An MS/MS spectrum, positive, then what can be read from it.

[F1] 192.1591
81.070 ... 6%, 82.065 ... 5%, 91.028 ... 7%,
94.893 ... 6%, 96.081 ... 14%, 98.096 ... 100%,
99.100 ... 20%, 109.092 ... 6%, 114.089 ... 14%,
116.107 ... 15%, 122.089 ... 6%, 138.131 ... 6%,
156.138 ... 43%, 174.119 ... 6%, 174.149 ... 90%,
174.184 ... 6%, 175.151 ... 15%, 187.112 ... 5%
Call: Level 3: C9H21NO3 | [M+H]+ | Triisopropanolamine or isomer | CC(O)CN(CC(C)O)CC(C)O. RT = 17 s.
Fragment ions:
m/z 81.070 C6H9+ (loss of C3H13NO3)
m/z 96.081 C6H10N+ (loss of C3H12O3)
m/z 98.096 C6H12N+ (loss of C3H10O3)
m/z 114.089 C6H12NO+ (loss of C3H10O2)
m/z 116.107 C6H14NO+ (loss of C3H8O2)
m/z 156.138 C9H18NO+ (loss of 2 H2O)
m/z 174.149 C9H20NO2+ (loss of H2O)

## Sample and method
Organism or sample type: Staphylococcus aureus
Mass spectrometer: impact
Time: 0.5 h
Method: positive polarity, MS2
Strain: LAC
Medium: CA-MHB
Study: U01 Untargeted tandem-MS-based metabolomics of multiple Staphylococcus aureus strains
